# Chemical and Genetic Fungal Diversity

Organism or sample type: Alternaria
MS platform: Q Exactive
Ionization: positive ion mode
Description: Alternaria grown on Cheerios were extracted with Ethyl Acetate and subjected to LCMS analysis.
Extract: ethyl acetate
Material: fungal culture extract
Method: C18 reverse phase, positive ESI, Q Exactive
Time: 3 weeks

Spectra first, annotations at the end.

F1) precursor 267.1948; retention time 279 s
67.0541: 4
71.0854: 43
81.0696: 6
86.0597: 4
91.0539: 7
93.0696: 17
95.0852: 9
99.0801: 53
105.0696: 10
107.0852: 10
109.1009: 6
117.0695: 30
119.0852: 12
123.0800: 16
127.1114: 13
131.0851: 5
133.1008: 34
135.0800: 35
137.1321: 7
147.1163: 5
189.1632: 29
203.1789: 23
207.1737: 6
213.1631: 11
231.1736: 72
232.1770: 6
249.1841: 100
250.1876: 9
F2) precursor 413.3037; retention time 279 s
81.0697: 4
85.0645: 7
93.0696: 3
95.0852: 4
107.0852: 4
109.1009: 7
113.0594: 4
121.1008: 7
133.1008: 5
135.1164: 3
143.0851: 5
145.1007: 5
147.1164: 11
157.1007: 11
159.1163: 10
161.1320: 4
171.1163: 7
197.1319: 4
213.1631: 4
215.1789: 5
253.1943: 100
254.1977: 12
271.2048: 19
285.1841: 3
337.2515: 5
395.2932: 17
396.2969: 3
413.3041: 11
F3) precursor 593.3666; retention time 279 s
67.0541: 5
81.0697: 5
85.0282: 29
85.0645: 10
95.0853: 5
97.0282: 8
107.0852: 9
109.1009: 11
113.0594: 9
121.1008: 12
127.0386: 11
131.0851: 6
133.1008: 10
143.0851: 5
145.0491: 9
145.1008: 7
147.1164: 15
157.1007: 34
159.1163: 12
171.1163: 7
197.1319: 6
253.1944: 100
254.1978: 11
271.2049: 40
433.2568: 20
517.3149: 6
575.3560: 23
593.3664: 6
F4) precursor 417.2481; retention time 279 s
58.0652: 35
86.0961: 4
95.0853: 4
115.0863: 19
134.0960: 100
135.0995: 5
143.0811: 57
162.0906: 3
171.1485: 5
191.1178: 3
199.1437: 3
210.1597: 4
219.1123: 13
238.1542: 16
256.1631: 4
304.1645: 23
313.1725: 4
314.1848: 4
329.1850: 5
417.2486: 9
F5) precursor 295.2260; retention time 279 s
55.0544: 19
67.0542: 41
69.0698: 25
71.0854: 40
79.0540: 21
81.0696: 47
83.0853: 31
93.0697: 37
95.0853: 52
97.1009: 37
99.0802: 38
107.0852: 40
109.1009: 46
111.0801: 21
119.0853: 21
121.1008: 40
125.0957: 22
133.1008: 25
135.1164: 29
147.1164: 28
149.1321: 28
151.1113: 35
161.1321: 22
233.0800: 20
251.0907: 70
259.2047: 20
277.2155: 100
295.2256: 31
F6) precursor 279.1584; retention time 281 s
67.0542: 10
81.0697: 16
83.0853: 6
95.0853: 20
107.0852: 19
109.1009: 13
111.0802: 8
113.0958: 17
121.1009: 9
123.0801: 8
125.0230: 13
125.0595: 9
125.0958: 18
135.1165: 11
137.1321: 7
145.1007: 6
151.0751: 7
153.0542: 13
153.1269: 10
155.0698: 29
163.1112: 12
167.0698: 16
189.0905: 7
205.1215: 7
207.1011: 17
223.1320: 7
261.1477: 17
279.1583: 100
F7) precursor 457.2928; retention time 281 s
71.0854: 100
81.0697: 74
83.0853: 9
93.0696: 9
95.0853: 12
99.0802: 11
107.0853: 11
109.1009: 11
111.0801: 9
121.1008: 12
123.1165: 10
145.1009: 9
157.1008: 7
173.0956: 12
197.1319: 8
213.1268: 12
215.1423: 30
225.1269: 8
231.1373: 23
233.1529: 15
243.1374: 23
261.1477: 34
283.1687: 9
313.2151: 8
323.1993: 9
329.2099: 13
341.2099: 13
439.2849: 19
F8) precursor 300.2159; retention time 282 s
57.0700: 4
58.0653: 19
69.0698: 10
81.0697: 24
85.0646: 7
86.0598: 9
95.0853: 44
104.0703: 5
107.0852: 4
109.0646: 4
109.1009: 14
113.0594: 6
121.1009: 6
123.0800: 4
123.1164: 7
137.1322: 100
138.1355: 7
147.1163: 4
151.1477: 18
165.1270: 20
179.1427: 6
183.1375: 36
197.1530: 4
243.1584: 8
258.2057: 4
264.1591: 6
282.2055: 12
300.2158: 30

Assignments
F1 (267.1948): Level 3: related to FA 18:2;O, with -C2H6 (-30.0470 Da). 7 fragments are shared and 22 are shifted. That gives C16H26O3 ([M+H]+). The link is tentative.
Fragment ions: 249.1841 = C16H25O2+ | 231.1736 = C16H23O+ | 213.1631 = C16H21+ | 203.1789 = C15H23+ | 147.1163 = C11H15+ | 137.1321 = C10H17+ | 135.0800 = C9H11O+ | 133.1008 = C10H13+ | 131.0851 = C10H11+ | 127.1114 = C8H15O+ | 123.0800 = C8H11O+ | 119.0852 = C9H11+ | 117.0695 = C9H9+ | 109.1009 = C8H13+ | 107.0852 = C8H11+ | 105.0696 = C8H9+ | 99.0801 = C6H11O+ | 95.0852 = C7H11+ | 93.0696 = C7H9+ | 91.0539 = C7H7+ | 81.0696 = C6H9+ | 67.0541 = C5H7+
F2 (413.3037): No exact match. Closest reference: diosgenin, CC1CCC2(OC1)OC1CC3C4CC=C5CC(O)CCC5(C)C4CCC3(C)C1C2C ([M+H-H2O]+ 397.3101), shifted by +15.9949 (+O). (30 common, 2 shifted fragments) That gives C27H41O3+. Treat the relationship as a lead only.
Fragment ions: 413.3041 = precursor | 395.2932 = C27H39O2+ | 271.2048 = C19H27O+ | 253.1943 = C19H25+ | 215.1789 = C16H23+ | 213.1631 = C16H21+ | 171.1163 = C13H15+ | 161.1320 = C12H17+ | 159.1163 = C12H15+ | 157.1007 = C12H13+ | 147.1164 = C11H15+ | 145.1007 = C11H13+ | 143.0851 = C11H11+ | 135.1164 = C10H15+ | 133.1008 = C10H13+ | 109.1009 = C8H13+ | 107.0852 = C8H11+ | 95.0852 = C7H11+ | 93.0696 = C7H9+ | 81.0697 = C6H9+
F3 (593.3666): Ion formula C33H53O9+; adduct and structure open. Class: Steroids and steroid derivatives.
Fragment ions: 593.3664 = precursor | 575.3560 = C33H51O8+ | 517.3149 = C30H45O7+ | 433.2568 = C25H37O6+ | 271.2049 = C19H27O+ | 253.1944 = C19H25+ | 197.1319 = C15H17+ | 171.1163 = C13H15+ | 159.1163 = C12H15+ | 157.1007 = C12H13+ | 147.1164 = C11H15+ | 145.1008 = C11H13+ | 145.0491 = C6H9O4+ | 143.0851 = C11H11+ | 133.1008 = C10H13+ | 131.0851 = C10H11+ | 127.0386 = C6H7O3+ | 113.0594 = C6H9O2+ | 109.1009 = C8H13+ | 107.0852 = C8H11+ | 97.0282 = C5H5O2+ | 95.0853 = C7H11+ | 85.0645 = C5H9O+ | 85.0282 = C4H5O2+ | 81.0697 = C6H9+ | 67.0541 = C5H7+
F4 (417.2481): C22H33N4O4+; most likely C22H32N4O4 as [M+H]+. No structure assigned. Class: Carboxylic acids and derivatives.
Chance of each structure for C22H32N4O4 [M+H]+: CC(C)CC1N=C(O)C(C)N(C)C(=O)CN=C(O)C(Cc2ccccc2)N(C)C1=O 0.14 | CC(C)CC1NC(=O)C(Cc2ccccc2)N(C)C(=O)CNC(=O)C(C)N(C)C1=O (in silico) 0.03 | other 0.83
Fragment ions: 417.2486 = precursor | 329.1850 = C19H25N2O3+ | 314.1848 = C18H24N3O2+ | 304.1645 = C16H22N3O3+ | 238.1542 = C12H20N3O2+ | 219.1123 = C12H15N2O2+ | 210.1597 = C11H20N3O+ | 171.1485 = C9H19N2O+ | 143.0811 = C6H11N2O2+ | 134.0960 = C9H12N+ | 115.0863 = C5H11N2O+ | 58.0652 = C3H8N+
F5 (295.2260): Ion formula C18H31O3+; adduct and structure open. Confidence 1.00.
Fragment ions: 295.2256 = precursor | 277.2155 = C18H29O2+ | 259.2047 = C18H27O+ | 161.1321 = C12H17+ | 151.1113 = C10H15O+ | 149.1321 = C11H17+ | 147.1164 = C11H15+ | 135.1164 = C10H15+ | 133.1008 = C10H13+ | 125.0957 = C8H13O+ | 119.0853 = C9H11+ | 111.0801 = C7H11O+ | 109.1009 = C8H13+ | 107.0852 = C8H11+ | 99.0802 = C6H11O+ | 97.1009 = C7H13+ | 95.0853 = C7H11+ | 93.0697 = C7H9+ | 83.0853 = C6H11+ | 81.0696 = C6H9+ | 79.0540 = C6H7+ | 71.0854 = C5H11+ | 69.0698 = C5H9+ | 67.0542 = C5H7+ | 55.0544 = C4H7+
F6 (279.1584): Ion formula C16H23O4+; adduct and structure open.
Fragment ions: 279.1583 = precursor | 261.1477 = C16H21O3+ | 223.1320 = C13H19O3+ | 207.1011 = C12H15O3+ | 205.1215 = C13H17O2+ | 189.0905 = C12H13O2+ | 167.0698 = C9H11O3+ | 163.1112 = C11H15O+ | 155.0698 = C8H11O3+ | 153.1269 = C10H17O+ | 153.0542 = C8H9O3+ | 151.0751 = C9H11O2+ | 145.1007 = C11H13+ | 137.1321 = C10H17+ | 135.1165 = C10H15+ | 125.0958 = C8H13O+ | 125.0595 = C7H9O2+ | 125.0230 = C6H5O3+ | 123.0801 = C8H11O+ | 113.0958 = C7H13O+ | 111.0802 = C7H11O+ | 109.1009 = C8H13+ | 107.0852 = C8H11+ | 95.0853 = C7H11+ | 83.0853 = C6H11+ | 81.0697 = C6H9+ | 67.0542 = C5H7+
F7 (457.2928): Ion formula C28H41O5+; adduct and structure open. Confidence 0.99.
Fragment ions: 341.2099 = C22H29O3+ | 329.2099 = C21H29O3+ | 323.1993 = C22H27O2+ | 313.2151 = C21H29O2+ | 283.1687 = C19H23O2+ | 261.1477 = C16H21O3+ | 243.1374 = C16H19O2+ | 233.1529 = C15H21O2+ | 231.1373 = C15H19O2+ | 225.1269 = C16H17O+ | 215.1423 = C15H19O+ | 213.1268 = C15H17O+ | 197.1319 = C15H17+ | 173.0956 = C12H13O+ | 157.1008 = C12H13+ | 145.1009 = C11H13+ | 111.0801 = C7H11O+ | 109.1009 = C8H13+ | 107.0853 = C8H11+ | 99.0802 = C6H11O+ | 95.0853 = C7H11+ | 93.0696 = C7H9+ | 83.0853 = C6H11+ | 81.0697 = C6H9+ | 71.0854 = C5H11+
F8 (300.2159): Ion formula C16H30NO4+; adduct and structure open.
Fragment ions: 300.2158 = precursor | 282.2055 = C16H28NO3+ | 243.1584 = C13H23O4+ | 183.1375 = C11H19O2+ | 179.1427 = C12H19O+ | 165.1270 = C11H17O+ | 151.1477 = C11H19+ | 137.1322 = C10H17+ | 113.0594 = C6H9O2+ | 109.1009 = C8H13+ | 109.0646 = C7H9O+ | 107.0852 = C8H11+ | 95.0853 = C7H11+ | 85.0646 = C5H9O+ | 81.0697 = C6H9+ | 69.0698 = C5H9+
